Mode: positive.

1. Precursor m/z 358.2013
>40%: [59.061, 206.118 [C12H16NO2+ (C9H12O2 lost)], 358.201 [precursor]]
10-40%: [151.076 [C9H11O2+], 189.091 [C12H13O2+ (C9H15NO2 lost)]]
<10%: [102.128 [C6H16N+], 165.091 [C10H13O2+ (C11H15NO2 lost)], 174.068, 207.121, 327.159 [C20H23O4+ (CH5N lost)]]
Annotation?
The ion is C21H28NO4+. Likely class: Isoquinolines and derivatives. RT = 0.7 min

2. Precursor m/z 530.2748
>40%: [116.071 [C5H10NO2+], 216.123 [C10H18NO4+], 530.276 [precursor]]
10-40%: [74.061 [C3H8NO+], 151.075 [C9H11O2+], 189.091 [C12H13O2+]]
<10%: [101.060 [C5H9O2+], 165.091 [C10H13O2+], 217.126, 370.202 [C22H28NO4+ (C7H12O4 lost)]]
Best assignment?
Ion C29H40NO8+, likely [M]+ of C29H40NO8; structure open. Likely class: Isoquinolines and derivatives. RT = 0.7 min

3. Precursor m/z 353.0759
>40%: [103.076 [C5H11O2+], 127.016 [C2H8O4P+], 227.068 [C7H16O6P+ (C2H7O4P lost)]]
10-40%: [59.050 [C3H7O+], 83.050 [C5H7O+], 87.045 [C4H7O2+]]
<10%: [74.097, 175.133 [C9H19O3+ (H4O7P2 lost)], 179.047 [C6H12O4P+ (C3H11O6P lost)], 197.057 [C6H14O5P+ (C3H9O5P lost)]]
Which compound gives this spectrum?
Ion C9H23O10P2+, likely [M+H]+ of C9H22O10P2; structure open. RT = 0.8 min.
Possible structures for C9H22O10P2 [M+H]+ (probability): COP(=O)(OC)OCC(CO)(CO)COP(=O)(OC)OC (in silico) (0.21) | something else (0.79)

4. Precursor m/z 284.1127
>40%: [210.076 [C10H12NO4+ (C3H6O2 lost)], 252.087 [C12H14NO5+ (CH4O lost)]]
10-40%: [166.050 [C8H8NO3+ (C5H10O3 lost)], 284.113 [precursor]]
<10%: [119.050 [C8H7O+ (C5H11NO5 lost)], 178.050 [C9H8NO3+ (C4H10O3 lost)], 180.066 [C9H10NO3+ (C4H8O3 lost)], 206.081, 211.080, 253.090]
Annotation?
Ion C13H18NO6+, likely [M+H]+ of C13H17NO6; structure open. RT = 0.8 min

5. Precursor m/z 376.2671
>40%: [376.266 [precursor]]
10-40%: [59.061, 103.039 [C4H7O3+], 256.263 [C16H34NO+ (CH5NaO5 lost)], 264.142, 300.290, 320.204]
<10%: [70.066 [C4H8N+], 88.076 [C4H10NO+], 314.269]
What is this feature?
The ion is C17H39NNaO6+. This ion alone may not settle the call. RT = 1.0 min

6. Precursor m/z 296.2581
>40%: [67.055 [C5H7+], 71.086 [C5H11+], 81.071 [C6H9+], 95.086 [C7H11+], 279.232 [C18H31O2+ (NH3 lost)]]
10-40%: [57.071 [C4H9+], 69.071 [C5H9+], 109.102 [C8H13+ (C10H21NO2 lost)], 121.101 [C9H13+ (C9H21NO2 lost)], 135.117 [C10H15+ (C8H19NO2 lost)]]
Identity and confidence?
The ion is C18H34NO2+. RT = 1.0 min

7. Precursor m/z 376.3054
>40%: [103.039 [C4H7O3+], 300.290 [C18H38NO2+ (C2H4O3 lost)], 376.306 [precursor]]
10-40%: [70.066 [C4H8N+], 314.269 [C18H36NO3+ (C2H6O2 lost)]]
<10%: [59.061, 132.102 [C6H14NO2+], 146.118 [C7H16NO2+], 256.263 [C16H34NO+ (C4H8O4 lost)], 301.293]
What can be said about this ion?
Best ion formula, uncertain: C20H42NO5+. RT = 1.0 min

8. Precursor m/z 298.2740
>40%: [57.071 [C4H9+], 67.055 [C5H7+], 69.071 [C5H9+], 81.071 [C6H9+], 83.086 [C6H11+], 95.086 [C7H11+], 97.102 [C7H13+], 109.102 [C8H13+ (C10H23NO2 lost)], 127.112 [C8H15O+ (C10H21NO lost)], 298.274 [precursor]]
Identity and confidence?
The ion is C18H36NO2+. RT = 1.2 min

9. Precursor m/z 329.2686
>40%: [67.055 [C5H7+], 81.071 [C6H9+], 95.086 [C7H11+], 279.232 [C18H31O2+ (CH6O2 lost)]]
10-40%: [69.071 [C5H9+], 83.086 [C6H11+], 85.102 [C6H13+], 109.102 [C8H13+], 195.138, 268.263]
What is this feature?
Ion C19H37O4+, likely [M+H]+ of C19H36O4; structure open. RT = 1.2 min

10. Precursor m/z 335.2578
>40%: [67.055 [C5H7+], 81.071 [C6H9+], 93.070 [C7H9+], 95.086 [C7H11+], 101.060 [C5H9O2+], 107.086 [C8H11+], 121.101 [C9H13+], 129.055 [C6H9O3+], 303.232 [C18H32NaO2+ (CH4O lost)], 335.257 [precursor]]
What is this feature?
The ion is C19H36NaO3+. This ion alone may not settle the call. RT = 1.4 min

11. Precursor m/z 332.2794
>40%: [256.227 [C15H30NO2+ (C3H8O2 lost)], 270.243 [C16H32NO2+ (C2H6O2 lost)]]
10-40%: [88.040 [C3H6NO2+]]
<10%: [57.071, 58.066, 71.086, 102.055 [C4H8NO2+], 257.230, 271.246, 332.277]
What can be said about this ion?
Ion C18H38NO4+, likely [M+H]+ of C18H37NO4; structure open. Likely class: Carboxylic acids and derivatives. RT = 1.7 min

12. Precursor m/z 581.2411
>40%: [104.107 [C5H14NO+], 337.024, 525.181 [C15H30N6NaO13+ (C4H8 lost)], 581.242 [precursor]]
10-40%: [57.071 [C4H9+], 83.050 [C5H7O+], 184.074, 393.086, 469.118 [C11H22N6NaO13+ (C8H16 lost)], 522.356]
What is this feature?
The ion is best explained as C19H38N6NaO13+. RT = 1.7 min

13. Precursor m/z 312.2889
>40%: [69.071 [C5H9+], 81.071 [C6H9+], 95.086 [C7H11+], 280.263 [C18H34NO+ (CH4O lost)], 312.290 [precursor]]
10-40%: [55.055 [C4H7+], 67.055 [C5H7+], 83.086 [C6H11+], 97.102 [C7H13+], 109.102 [C8H13+]]
What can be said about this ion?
The ion is C19H38NO2+. RT = 1.7 min

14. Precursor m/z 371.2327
>40%: [335.256 [C19H36NaO3+ (HCl lost)]]
10-40%: [336.259, 371.232 [precursor]]
<10%: [59.061, 69.071, 71.087, 101.061, 129.055, 313.274, 321.240]
Identity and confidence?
Ion C19H37ClNaO3+, likely [M+Na]+ of C19H37ClO3; structure open. RT = 2.4 min.
Possible structures for C19H37ClO3 [M+Na]+ (probability): methyl 9-chloro-10-hydroxyoctadecanoate, CCCCCCCCC(O)C(Cl)CCCCCCCC(=O)OC (0.11) | methyl 10-chloro-9-hydroxyoctadecanoate, CCCCCCCCC(Cl)C(O)CCCCCCCC(=O)OC (0.09) | (3-chloro-2-hydroxypropyl) hexadecanoate, CCCCCCCCCCCCCCCC(=O)OCC(O)CCl (0.08) | methyl 11-chloro-12-hydroxyoctadecanoate, CCCCCCC(O)C(Cl)CCCCCCCCCC(=O)OC (0.06) | methyl 12-chloro-11-hydroxyoctadecanoate, CCCCCCC(Cl)C(O)CCCCCCCCCC(=O)OC (0.05) | something else (0.61)

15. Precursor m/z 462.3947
>40%: [367.336 [C27H43+ (C2H9NO3 lost)], 385.346 [C27H45O+ (C2H7NO2 lost)], 444.384 [C29H50NO2+ (H2O lost)]]
10-40%: [59.061, 60.045 [C2H6NO+], 81.071 [C6H9+], 95.086 [C7H11+], 119.086 [C9H11+], 159.117 [C12H15+], 445.387]
Identity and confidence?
Best ion formula, uncertain: C29H52NO3+. Likely class: Steroids and steroid derivatives. RT = 2.4 min

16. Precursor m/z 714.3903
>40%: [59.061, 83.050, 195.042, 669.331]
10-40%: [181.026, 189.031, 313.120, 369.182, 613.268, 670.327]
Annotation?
No confident match or formula. RT = 2.5 min

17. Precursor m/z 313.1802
>40%: [57.071 [C4H9+], 59.061, 257.117 [C16H17O3+ (C4H8 lost)], 313.181 [precursor]]
10-40%: [201.056 [C12H9O3+ (C8H16 lost)]]
<10%: [81.071 [C6H9+], 95.087 [C7H11+], 186.913, 230.117, 230.140]
Best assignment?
The ion is C20H25O3+. RT = 2.7 min.
Possible structures for C20H24O3 [M+H]+ (probability): CC(C)(C)c1cc(C=C2C(=O)C=CC2=O)cc(C(C)(C)C)c1O (0.42) | CC(C)(C)c1cc(C2=CC(=O)C=CC2=O)cc(C(C)(C)C)c1O (0.13) | something else (0.45)

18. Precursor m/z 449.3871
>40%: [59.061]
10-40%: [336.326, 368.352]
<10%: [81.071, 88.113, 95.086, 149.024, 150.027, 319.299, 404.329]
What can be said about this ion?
Not annotated. RT = 3.1 min

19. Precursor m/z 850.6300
>40%: [184.073]
10-40%: [86.097 [C5H12N+], 792.577]
<10%: [60.082, 104.107, 125.000 [C2H6O4P+], 185.077, 629.479, 630.475, 793.575]
What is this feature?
The ion is C49H89NO8P+. Likely class: Glycerophospholipids. RT = 3.4 min

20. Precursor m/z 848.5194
>40%: [184.073]
10-40%: [86.097 [C5H12N+], 125.000, 629.474, 789.439, 848.509]
<10%: [59.061, 146.982 [C2H5NaO4P+], 185.077, 665.451]
What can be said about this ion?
The ion is C48H76NNaO8P+. This ion alone may not settle the call. RT = 3.4 min

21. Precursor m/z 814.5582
>40%: [86.097 [C5H12N+], 184.074, 631.492, 814.556 [precursor]]
10-40%: [104.108 [C5H14NO+], 125.000, 146.982 [C2H5NaO4P+], 632.493, 755.481 [C39H73NaO10P+ (C3H9N lost)]]
<10%: [59.061]
What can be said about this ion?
The ion is C42H82NNaO10P+. RT = 3.4 min

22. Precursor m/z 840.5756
>40%: [184.073]
10-40%: [86.097 [C5H12N+], 840.572 [precursor]]
<10%: [60.082, 104.107, 125.000, 185.077, 657.507]
What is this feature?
The ion is C44H84NNaO10P+. Likely class: Glycerophospholipids. This ion alone may not settle the call. RT = 3.5 min

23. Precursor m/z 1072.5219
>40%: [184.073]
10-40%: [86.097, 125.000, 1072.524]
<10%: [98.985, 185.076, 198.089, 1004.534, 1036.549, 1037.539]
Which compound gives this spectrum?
No confident match or formula. RT = 4.3 min

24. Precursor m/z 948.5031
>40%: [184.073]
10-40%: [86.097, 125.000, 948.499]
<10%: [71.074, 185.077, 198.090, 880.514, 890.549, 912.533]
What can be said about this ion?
Unassigned. RT = 4.6 min

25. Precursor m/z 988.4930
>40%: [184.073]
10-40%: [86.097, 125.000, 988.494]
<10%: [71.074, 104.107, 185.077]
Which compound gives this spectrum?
No confident match or formula. RT = 5.2 min

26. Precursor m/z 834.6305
>40%: [184.073]
10-40%: [86.097 [C5H12N+], 776.580 [C46H81O7P+•]]
<10%: [60.082, 125.000 [C2H6O4P+], 185.077, 777.584]
Best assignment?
Ion C49H89NO7P+, likely [M+H]+ of C49H88NO7P; structure open. RT = 5.7 min

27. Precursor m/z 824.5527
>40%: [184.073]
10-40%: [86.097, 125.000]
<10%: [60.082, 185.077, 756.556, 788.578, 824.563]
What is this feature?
No confident match or formula. RT = 5.7 min

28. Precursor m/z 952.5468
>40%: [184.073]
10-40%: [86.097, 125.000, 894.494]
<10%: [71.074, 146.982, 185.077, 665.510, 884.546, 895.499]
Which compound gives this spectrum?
Not annotated. RT = 6.0 min

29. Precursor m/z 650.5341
>40%: [67.055 [C5H7+], 81.071 [C6H9+], 95.086 [C7H11+], 337.274 [C21H37O3+], 353.268 [C21H37O4+], 615.499 [C39H67O5+ (H2O + NH3 lost)]]
10-40%: [69.071 [C5H9+], 93.070 [C7H9+], 107.086 [C8H11+], 109.102 [C8H13+]]
Identity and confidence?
Ion C39H72NO6+, likely [M+NH4]+ of C39H68O6; structure open. Likely class: Glycerolipids. RT = 6.2 min

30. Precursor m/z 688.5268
>40%: [67.055 [C5H7+], 81.071 [C6H9+], 95.086 [C7H11+], 184.073, 337.274 [C21H37O3+], 339.290 [C21H39O3+], 391.261 [C20H40O5P+], 653.489 [C38H70O6P+ (H2O + NH3 lost)]]
10-40%: [69.071 [C5H9+], 109.102 [C8H13+]]
What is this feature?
Level 3: PC O-30:2 | C38H74NO7P | [M+H]+. RT = 6.5 min

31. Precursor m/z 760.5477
>40%: [184.073, 619.530 [C39H71O5+ (C2H8NO4P lost)]]
10-40%: [59.061, 67.055 [C5H7+], 81.071 [C6H9+], 86.097 [C5H12N+], 95.086 [C7H11+], 109.101 [C8H13+], 601.517, 620.533]
Identity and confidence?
The ion is C41H79NO9P+. Likely class: Glycerophospholipids. RT = 6.5 min

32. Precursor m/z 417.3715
>40%: [159.117 [C12H15+], 367.336 [C27H43+ (CH6O2 lost)], 385.347 [C27H45O+ (CH4O lost)], 417.373 [precursor]]
10-40%: [81.071 [C6H9+], 83.086 [C6H11+], 95.086 [C7H11+], 133.101 [C10H13+], 145.101 [C11H13+], 399.362 [C28H47O+ (H2O lost)]]
What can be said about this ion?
Best ion formula, uncertain: C28H49O2+. RT = 6.9 min.
Possible structures for C28H48O2 [M+H]+ (probability): COC1CCC2(C)C3CCC4(C)C(C(C)CCCC(C)C)CCC4C3CC3OC32C1 (0.10) | COC1CCC2(C)C(=CCC3C2CCC2(C)C(C(C)CCCC(C)C)CCC32)C1O (0.04) | COCC12CCC(O)CC1=CCC1C2CCC2(C)C(C(C)CCCC(C)C)CCC12 (0.03) | something else (0.83)

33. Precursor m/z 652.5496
>40%: [67.055 [C5H7+], 81.071 [C6H9+], 95.086 [C7H11+], 337.274 [C21H37O3+], 617.514 [C39H69O5+ (H2O + NH3 lost)]]
10-40%: [69.071 [C5H9+], 83.086 [C6H11+], 93.070 [C7H9+], 109.102 [C8H13+], 355.284 [C21H39O4+]]
What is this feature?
The ion is C39H74NO6+. RT = 7.0 min

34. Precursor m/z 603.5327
>40%: [603.535 [precursor]]
10-40%: [57.071 [C4H9+], 67.055 [C5H7+], 69.071 [C5H9+], 71.086 [C5H11+], 81.071 [C6H9+], 85.102 [C6H13+], 95.086 [C7H11+], 109.102 [C8H13+]]
<10%: [83.086 [C6H11+]]
Which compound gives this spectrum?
Ion C39H71O4+, likely [M+H-H2O]+ of C39H72O5; structure open. Likely class: Glycerolipids. RT = 7.4 min

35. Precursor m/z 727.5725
>40%: [146.982 [C2H5NaO4P+], 544.507, 727.572 [precursor]]
10-40%: [86.097 [C5H12N+], 668.501 [C36H72NNaO6P+ (C3H9N lost)]]
<10%: [71.074, 184.074, 312.705, 522.520, 545.511]
What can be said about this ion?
Ion C39H81N2NaO6P+, likely [M+Na]+ of C39H81N2O6P; structure open. RT = 7.5 min

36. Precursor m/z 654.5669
>40%: [81.070 [C6H9+], 95.086 [C7H11+], 339.289 [C21H39O3+]]
10-40%: [67.055 [C5H7+], 69.071 [C5H9+], 83.086 [C6H11+], 109.102 [C8H13+], 337.274 [C21H37O3+], 355.284 [C21H39O4+], 619.532 [C39H71O5+ (H2O + NH3 lost)]]
What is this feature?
The ion is C39H76NO6+. RT = 8.3 min

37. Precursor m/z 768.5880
>40%: [184.073]
10-40%: [86.097 [C5H12N+], 768.587 [precursor]]
<10%: [71.086, 95.086, 125.000 [C2H6O4P+], 146.982, 185.078, 337.274 [C21H37O3+], 338.278]
Which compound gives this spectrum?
The ion is C44H83NO7P+. RT = 8.4 min

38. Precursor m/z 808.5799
>40%: [86.097 [C5H12N+], 146.982 [C2H5NaO4P+], 184.073, 808.582 [precursor]]
10-40%: [67.055, 81.071 [C6H9+], 95.086 [C7H11+], 625.516, 749.510 [C41H75NaO8P+ (C3H9N lost)]]
<10%: [603.534]
What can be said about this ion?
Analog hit: PC 34:1 | [M+Na]+ | delta +26.0157 | +C2H2. (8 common, 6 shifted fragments) Ion C44H84NNaO8P+, neutral C44H84NO8P. Treat the relationship as a lead only. RT = 9.0 min

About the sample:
Sample origin: Homo sapiens
Sample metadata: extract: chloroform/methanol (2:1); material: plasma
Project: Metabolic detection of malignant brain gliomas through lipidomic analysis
